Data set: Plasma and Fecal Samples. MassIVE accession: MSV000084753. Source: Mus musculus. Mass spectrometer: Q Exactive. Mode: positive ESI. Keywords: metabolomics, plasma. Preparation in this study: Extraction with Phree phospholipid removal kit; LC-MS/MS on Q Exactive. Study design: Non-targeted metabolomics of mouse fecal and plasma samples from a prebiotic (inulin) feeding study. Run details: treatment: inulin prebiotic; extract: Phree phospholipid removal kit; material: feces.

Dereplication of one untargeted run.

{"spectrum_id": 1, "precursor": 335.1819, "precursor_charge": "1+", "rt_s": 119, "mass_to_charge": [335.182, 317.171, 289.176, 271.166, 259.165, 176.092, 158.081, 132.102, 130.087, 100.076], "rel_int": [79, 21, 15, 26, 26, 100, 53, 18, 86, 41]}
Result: Likely formula C14H26N2O7 ([M+H]+, ion C14H27N2O7+). Likely class: Carboxylic acids and derivatives. Estimated probability 0.98.

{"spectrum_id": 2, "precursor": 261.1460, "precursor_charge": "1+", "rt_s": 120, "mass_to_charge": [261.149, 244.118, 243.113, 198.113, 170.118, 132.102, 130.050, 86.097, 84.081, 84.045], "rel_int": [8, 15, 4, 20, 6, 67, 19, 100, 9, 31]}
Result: Neutral formula C11H20N2O5 ([M+H]+); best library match gamma-Glutamylleucine, SMILES CC(C)CC(NC(=O)CCC(N)C(=O)O)C(=O)O. No standard was run, so an isomer is possible.

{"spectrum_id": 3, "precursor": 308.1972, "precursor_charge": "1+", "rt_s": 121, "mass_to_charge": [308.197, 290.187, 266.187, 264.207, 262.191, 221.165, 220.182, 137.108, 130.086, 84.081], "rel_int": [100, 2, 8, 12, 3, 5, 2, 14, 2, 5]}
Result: Likely formula C16H25N3O3 ([M+H]+, ion C16H26N3O3+). Likely class: Carboxylic acids and derivatives. Estimated probability 0.93.
Structure candidates for C16H25N3O3 [M+H]+, most likely first: CC(=O)NC(CCCCNCCCc1cccnc1)C(=O)O (in silico): 0.15 | CC(=O)NC(CCCCN=c1cc(C)n(C)c(C)c1)C(=O)O (in silico): 0.03 | none of these: 0.82

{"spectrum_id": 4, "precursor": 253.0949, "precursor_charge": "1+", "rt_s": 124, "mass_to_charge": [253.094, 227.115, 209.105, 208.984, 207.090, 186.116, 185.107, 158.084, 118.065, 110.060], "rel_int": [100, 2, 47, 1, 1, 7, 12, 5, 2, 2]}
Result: Composition C13H14N2NaO2+; not identified further. This ion alone may not settle the call. Estimated probability 0.97.

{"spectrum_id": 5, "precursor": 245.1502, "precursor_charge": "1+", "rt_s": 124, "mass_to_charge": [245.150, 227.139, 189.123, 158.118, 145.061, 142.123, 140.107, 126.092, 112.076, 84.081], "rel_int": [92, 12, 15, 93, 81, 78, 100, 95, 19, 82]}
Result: Likely formula C11H20N2O4 ([M+H]+, ion C11H21N2O4+). Likely class: Carboxylic acids and derivatives. Estimated probability 0.91.

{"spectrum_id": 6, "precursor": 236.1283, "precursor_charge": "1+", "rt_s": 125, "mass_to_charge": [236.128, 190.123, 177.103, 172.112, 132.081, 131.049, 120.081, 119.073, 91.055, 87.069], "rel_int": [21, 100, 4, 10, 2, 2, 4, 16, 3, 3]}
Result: Likely formula C13H17NO3 ([M+H]+, ion C13H18NO3+). Likely class: Carboxylic acids and derivatives. Estimated probability 0.99.
Structure candidates for C13H17NO3 [M+H]+, most likely first: CC(=O)C(C)NC(Cc1ccccc1)C(=O)O (in silico): 0.19 | none of these: 0.81

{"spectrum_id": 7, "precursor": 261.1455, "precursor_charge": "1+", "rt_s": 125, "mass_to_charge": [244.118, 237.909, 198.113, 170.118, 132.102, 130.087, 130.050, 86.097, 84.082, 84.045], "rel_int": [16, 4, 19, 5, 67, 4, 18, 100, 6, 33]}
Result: C11H20N2O5, seen as [M+H]+. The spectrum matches gamma-Glutamylleucine, CC(C)CC(NC(=O)CCC(N)C(=O)O)C(=O)O (MSI level 2). Stereochemistry is not determined.

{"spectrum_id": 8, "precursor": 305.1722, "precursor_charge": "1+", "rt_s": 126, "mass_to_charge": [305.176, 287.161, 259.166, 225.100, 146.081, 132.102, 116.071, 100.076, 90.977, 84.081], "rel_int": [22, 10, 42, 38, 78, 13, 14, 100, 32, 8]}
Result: Likely formula C13H24N2O6 ([M+H]+, ion C13H25N2O6+). Likely class: Carboxylic acids and derivatives. Estimated probability 0.96.
Structure candidates for C13H24N2O6 [M+H]+, most likely first: CCC(C)C(NC(=O)C(NC(C)C(=O)O)C(C)O)C(=O)O (in silico): 0.05 | CCC(C)C(NC(=O)C(C)NC(C(=O)O)C(C)O)C(=O)O (in silico): 0.05 | none of these: 0.90

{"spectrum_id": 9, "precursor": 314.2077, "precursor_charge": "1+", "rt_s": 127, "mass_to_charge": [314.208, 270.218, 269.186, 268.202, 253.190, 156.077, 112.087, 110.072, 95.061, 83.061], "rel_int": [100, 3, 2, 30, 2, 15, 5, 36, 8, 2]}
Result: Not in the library, but it fragments like a known compound (CCCCCCCC(C)NC(Cc1cnc[nH]1)C(=O)O) offset by +31.9898 = +O2. So [M+H]+ of C15H27N3O4. Suggests two more oxygens.

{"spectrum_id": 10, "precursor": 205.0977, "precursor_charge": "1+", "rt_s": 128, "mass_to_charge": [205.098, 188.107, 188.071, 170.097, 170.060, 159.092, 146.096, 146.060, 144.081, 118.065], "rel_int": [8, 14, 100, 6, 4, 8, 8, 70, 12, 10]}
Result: Putatively Tryptophan (C11H12N2O2, [M+H]+): c1ccc2c(CC(N)C(=O)O)c[nH]c2c1 Ambiguous: O=C(O)CNCc1c[nH]c2ccccc12 fits too.

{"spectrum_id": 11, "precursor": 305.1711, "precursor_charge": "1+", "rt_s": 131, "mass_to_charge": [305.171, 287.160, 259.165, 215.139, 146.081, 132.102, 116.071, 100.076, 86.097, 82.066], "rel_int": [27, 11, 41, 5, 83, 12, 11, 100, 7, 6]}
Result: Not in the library, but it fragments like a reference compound (CC(NC(C(=O)O)C(C)O)C(=O)O) offset by +113.0841 = +C6H11NO. Ion C13H25N2O6+, neutral C13H24N2O6. Treat the relationship as a lead only.

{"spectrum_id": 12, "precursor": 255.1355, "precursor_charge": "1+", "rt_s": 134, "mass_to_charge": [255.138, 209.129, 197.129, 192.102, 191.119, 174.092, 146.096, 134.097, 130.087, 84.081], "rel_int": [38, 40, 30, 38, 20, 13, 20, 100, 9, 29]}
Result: Likely formula C12H18N2O4 ([M+H]+, ion C12H19N2O4+). Estimated probability 0.99.
Structure candidates for C12H18N2O4 [M+H]+, most likely first: pyrraline, NC(CCCCn1c(C=O)ccc1CO)C(=O)O: 0.09 | NC(CCCCn1cccc1C(=O)CO)C(=O)O (in silico): 0.05 | none of these: 0.86

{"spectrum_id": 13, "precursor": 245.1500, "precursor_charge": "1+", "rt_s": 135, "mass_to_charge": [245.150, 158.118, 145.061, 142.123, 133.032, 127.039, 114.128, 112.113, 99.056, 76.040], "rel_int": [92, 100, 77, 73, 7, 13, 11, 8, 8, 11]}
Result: Likely formula C11H20N2O4 ([M+H]+, ion C11H21N2O4+). Likely class: Carboxylic acids and derivatives. Estimated probability 0.89.

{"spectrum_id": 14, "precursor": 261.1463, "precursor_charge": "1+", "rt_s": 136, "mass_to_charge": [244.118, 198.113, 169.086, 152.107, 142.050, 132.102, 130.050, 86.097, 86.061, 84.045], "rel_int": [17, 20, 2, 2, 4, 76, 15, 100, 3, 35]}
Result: gamma-Glutamylleucine, C11H20N2O5, [M+H]+, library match (level 2). SMILES CC(C)CC(NC(=O)CCC(N)C(=O)O)C(=O)O A positional isomer or stereoisomer could give the same spectrum.

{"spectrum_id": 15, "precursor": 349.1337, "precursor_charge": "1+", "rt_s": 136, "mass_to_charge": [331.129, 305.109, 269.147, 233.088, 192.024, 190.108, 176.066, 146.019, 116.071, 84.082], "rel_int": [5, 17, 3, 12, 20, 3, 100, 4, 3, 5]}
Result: No confident match or formula.

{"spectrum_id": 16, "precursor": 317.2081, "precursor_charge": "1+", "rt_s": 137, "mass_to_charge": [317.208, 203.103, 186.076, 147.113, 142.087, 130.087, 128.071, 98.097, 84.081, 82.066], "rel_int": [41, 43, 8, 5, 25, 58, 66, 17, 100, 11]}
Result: Likely formula C15H28N2O5 ([M+H]+, ion C15H29N2O5+). Likely class: Carboxylic acids and derivatives. Estimated probability 0.87.

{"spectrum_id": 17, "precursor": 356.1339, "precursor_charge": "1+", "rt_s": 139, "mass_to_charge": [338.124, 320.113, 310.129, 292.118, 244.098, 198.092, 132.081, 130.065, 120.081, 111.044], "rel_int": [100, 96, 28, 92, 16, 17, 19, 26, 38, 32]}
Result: Likely formula C16H21NO8 ([M+H]+, ion C16H22NO8+). Likely class: Carboxylic acids and derivatives. Estimated probability 0.99.
Structure candidates for C16H21NO8 [M+H]+, most likely first: COC1C(C(=O)NC(Cc2ccccc2)C(=O)O)OC(O)C(O)C1O (in silico): 0.10 | COC1C(O)OC(C(=O)NC(Cc2ccccc2)C(=O)O)C(O)C1O (in silico): 0.03 | none of these: 0.87

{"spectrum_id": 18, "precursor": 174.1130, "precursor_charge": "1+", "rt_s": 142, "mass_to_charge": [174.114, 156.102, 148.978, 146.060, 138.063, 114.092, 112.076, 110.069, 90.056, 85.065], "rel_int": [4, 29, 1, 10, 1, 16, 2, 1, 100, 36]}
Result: Likely formula C8H15NO3 ([M+H]+, ion C8H16NO3+). Estimated probability 0.99.

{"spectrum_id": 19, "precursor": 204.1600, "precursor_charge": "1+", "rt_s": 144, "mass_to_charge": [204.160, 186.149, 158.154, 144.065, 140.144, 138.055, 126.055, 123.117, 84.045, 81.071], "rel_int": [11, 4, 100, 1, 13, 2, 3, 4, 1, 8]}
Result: Likely formula C10H21NO3 ([M+H]+, ion C10H22NO3+). Estimated probability 0.97.
Structure candidates for C10H21NO3 [M+H]+, most likely first: 2-(2-hydroxybutylamino)-4-methylpentanoic acid, CCC(O)CNC(CC(C)C)C(=O)O: 0.21 | 2-(3-hydroxybutan-2-ylamino)-4-methylpentanoic acid, CC(C)CC(NC(C)C(C)O)C(=O)O: 0.16 | none of these: 0.63

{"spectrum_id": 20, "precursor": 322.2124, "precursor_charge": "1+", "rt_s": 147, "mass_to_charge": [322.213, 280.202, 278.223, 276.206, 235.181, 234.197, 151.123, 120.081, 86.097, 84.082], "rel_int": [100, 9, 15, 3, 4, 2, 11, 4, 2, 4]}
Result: Ion formula probably C17H28N3O3+. Estimated probability 0.77.
Structure candidates for C17H27N3O3 [M+H]+, most likely first: CC(=O)NC(CCCCNCCCCc1cccnc1)C(=O)O (in silico): 0.16 | none of these: 0.84

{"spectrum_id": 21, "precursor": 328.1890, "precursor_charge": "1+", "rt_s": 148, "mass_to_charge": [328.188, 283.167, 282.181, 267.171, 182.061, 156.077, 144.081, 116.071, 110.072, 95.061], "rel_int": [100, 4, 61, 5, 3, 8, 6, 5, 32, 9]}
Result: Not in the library, but it fragments like a known compound (CCCCCCCCC(=O)NC(Cc1c[nH]cn1)C(=O)O) offset by +31.9898 = +O2. So [M+H]+ of C15H25N3O5. Likely change: two more oxygens. The formula is firmer than the structure.

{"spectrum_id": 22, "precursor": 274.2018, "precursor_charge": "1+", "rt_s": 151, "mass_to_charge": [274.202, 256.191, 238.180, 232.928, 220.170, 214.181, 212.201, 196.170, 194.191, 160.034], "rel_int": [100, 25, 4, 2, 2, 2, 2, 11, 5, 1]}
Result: Likely formula C14H27NO4 ([M+H]+, ion C14H28NO4+). Estimated probability 0.94.

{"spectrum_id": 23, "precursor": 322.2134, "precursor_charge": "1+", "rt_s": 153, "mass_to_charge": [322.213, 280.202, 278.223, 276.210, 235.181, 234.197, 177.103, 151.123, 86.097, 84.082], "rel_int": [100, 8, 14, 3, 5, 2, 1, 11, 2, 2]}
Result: Ion formula probably C17H28N3O3+. Estimated probability 0.77.
Structure candidates for C17H27N3O3 [M+H]+, most likely first: CC(=O)NC(CCCCNCCCCc1cccnc1)C(=O)O (in silico): 0.16 | none of these: 0.84

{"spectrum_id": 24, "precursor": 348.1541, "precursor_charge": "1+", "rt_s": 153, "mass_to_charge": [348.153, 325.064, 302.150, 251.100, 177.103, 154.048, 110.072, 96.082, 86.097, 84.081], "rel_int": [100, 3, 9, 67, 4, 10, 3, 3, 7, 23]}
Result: Likely formula C15H23N3O5 ([M+Na]+, ion C15H23N3NaO5+). Estimated probability 0.94.
Structure candidates for C15H23N3O5 [M+Na]+, most likely first: O=C(O)C1CCCN1C(=O)C1CCCN1C(=O)C1CC(O)CN1: 0.20 | CC(=O)NC(C)C(=O)N1CCCC1C(=O)N1CCCC1C(=O)O (in silico): 0.09 | none of these: 0.71

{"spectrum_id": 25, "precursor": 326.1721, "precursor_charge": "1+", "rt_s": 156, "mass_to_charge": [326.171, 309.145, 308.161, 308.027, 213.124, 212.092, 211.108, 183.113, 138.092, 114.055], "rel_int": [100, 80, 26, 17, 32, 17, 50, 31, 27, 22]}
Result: Likely formula C15H23N3O5 ([M+H]+, ion C15H24N3O5+). Estimated probability 0.97.

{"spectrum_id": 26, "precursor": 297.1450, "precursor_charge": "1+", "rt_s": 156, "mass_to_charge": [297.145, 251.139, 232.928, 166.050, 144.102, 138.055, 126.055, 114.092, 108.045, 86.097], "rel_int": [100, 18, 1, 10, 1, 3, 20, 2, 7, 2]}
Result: Likely formula C14H20N2O5 ([M+H]+, ion C14H21N2O5+). Likely class: Carboxylic acids and derivatives. Estimated probability 0.95.

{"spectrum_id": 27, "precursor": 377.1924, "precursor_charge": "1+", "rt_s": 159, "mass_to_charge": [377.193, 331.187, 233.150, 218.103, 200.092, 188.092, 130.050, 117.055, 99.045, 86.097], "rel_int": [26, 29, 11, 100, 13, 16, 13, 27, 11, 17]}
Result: Likely formula C16H28N2O8 ([M+H]+, ion C16H29N2O8+). Likely class: Carboxylic acids and derivatives. Estimated probability 0.97.

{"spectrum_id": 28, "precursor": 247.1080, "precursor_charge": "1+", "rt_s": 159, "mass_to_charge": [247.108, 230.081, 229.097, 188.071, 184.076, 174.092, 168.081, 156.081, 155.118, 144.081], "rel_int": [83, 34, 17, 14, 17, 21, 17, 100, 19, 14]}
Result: Likely formula C13H14N2O3 ([M+H]+, ion C13H15N2O3+). Estimated probability 0.92.
Structure candidates for C13H14N2O3 [M+H]+, most likely first: O=C(O)C1Cc2c([nH]c3ccccc23)C(CO)N1: 0.43 | 2-amino-5-(1H-indol-3-yl)-4-oxopentanoic acid, NC(CC(=O)Cc1c[nH]c2ccccc12)C(=O)O: 0.04 | none of these: 0.53

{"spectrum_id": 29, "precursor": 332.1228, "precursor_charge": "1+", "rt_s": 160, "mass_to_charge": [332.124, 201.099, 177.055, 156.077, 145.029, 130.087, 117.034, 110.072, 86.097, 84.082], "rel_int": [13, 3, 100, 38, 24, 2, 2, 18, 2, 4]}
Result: Likely formula C16H17N3O5 ([M+H]+, ion C16H18N3O5+). Estimated probability 0.94.
Structure candidates for C16H17N3O5 [M+H]+, most likely first: COc1cc(C=CC(=O)NC(Cc2cnc[nH]2)C(=O)O)ccc1O (in silico): 0.18 | none of these: 0.82

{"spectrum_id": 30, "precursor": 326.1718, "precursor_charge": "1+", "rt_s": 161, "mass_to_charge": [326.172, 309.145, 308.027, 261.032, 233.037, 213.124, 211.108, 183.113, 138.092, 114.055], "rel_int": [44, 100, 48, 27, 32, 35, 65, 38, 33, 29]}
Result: Likely formula C15H23N3O5 ([M+H]+, ion C15H24N3O5+). Estimated probability 0.95.

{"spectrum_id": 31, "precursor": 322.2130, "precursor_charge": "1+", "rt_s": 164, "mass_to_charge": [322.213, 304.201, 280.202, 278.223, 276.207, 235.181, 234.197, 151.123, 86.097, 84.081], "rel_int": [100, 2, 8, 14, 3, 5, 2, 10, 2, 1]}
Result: Ion formula probably C17H28N3O3+. Estimated probability 0.77.
Structure candidates for C17H27N3O3 [M+H]+, most likely first: CC(=O)NC(CCCCNCCCCc1cccnc1)C(=O)O (in silico): 0.16 | none of these: 0.84

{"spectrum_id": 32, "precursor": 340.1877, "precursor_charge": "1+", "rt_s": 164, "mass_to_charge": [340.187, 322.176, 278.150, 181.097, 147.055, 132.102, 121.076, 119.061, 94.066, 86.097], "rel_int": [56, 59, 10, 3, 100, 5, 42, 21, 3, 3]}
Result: Likely formula C16H25N3O5 ([M+H]+, ion C16H26N3O5+). Likely class: Carboxylic acids and derivatives. Estimated probability 0.87.

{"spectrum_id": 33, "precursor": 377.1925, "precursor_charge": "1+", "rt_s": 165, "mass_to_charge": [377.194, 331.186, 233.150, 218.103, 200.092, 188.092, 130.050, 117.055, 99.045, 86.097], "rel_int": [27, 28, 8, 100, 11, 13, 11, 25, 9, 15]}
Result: Likely formula C16H28N2O8 ([M+H]+, ion C16H29N2O8+). Likely class: Carboxylic acids and derivatives. Estimated probability 0.97.

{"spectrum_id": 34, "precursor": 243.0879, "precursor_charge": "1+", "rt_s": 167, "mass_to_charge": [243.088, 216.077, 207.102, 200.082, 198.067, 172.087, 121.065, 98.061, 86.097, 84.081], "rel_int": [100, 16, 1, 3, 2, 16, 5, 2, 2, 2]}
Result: Formula C12H10N4O2, ion [M+H]+. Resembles lumichrome (Cc1cc2nc3[nH]c(=O)[nH]c(=O)c3nc2cc1C) but not peak for peak; possibly an isomer. Belongs to Organoheterocyclic compounds > Pteridines and derivatives.

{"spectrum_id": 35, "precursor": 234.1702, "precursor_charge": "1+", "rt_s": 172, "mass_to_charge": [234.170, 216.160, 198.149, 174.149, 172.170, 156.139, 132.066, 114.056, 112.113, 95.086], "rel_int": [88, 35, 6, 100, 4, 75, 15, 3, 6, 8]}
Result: Likely formula C11H23NO4 ([M+H]+, ion C11H24NO4+). Estimated probability 0.98.
Structure candidates for C11H23NO4 [M+H]+, most likely first: CCCCCC(O)C(CC(=O)O)NCCO (in silico): 0.10 | none of these: 0.90

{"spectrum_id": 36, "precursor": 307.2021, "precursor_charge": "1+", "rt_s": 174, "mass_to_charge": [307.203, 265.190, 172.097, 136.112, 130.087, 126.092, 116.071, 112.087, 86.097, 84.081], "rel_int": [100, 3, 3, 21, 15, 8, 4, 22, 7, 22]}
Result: Likely formula C17H26N2O3 ([M+H]+, ion C17H27N2O3+). Estimated probability 0.97.
Structure candidates for C17H26N2O3 [M+H]+, most likely first: CC(=O)NC(CCCCNCCCc1ccccc1)C(=O)O (in silico): 0.19 | none of these: 0.81

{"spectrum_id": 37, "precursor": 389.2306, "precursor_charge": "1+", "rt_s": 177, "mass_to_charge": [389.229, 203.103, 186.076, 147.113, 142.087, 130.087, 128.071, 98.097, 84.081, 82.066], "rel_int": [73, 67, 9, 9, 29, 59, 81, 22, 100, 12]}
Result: Likely formula C18H32N2O7 ([M+H]+, ion C18H33N2O7+). Likely class: Carboxylic acids and derivatives. Estimated probability 0.95.

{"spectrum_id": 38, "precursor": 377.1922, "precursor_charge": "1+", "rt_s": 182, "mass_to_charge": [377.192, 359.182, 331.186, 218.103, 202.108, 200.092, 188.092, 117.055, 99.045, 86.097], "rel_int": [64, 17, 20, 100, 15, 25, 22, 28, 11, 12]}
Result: Likely formula C16H28N2O8 ([M+H]+, ion C16H29N2O8+). Likely class: Carboxylic acids and derivatives. Estimated probability 0.97.
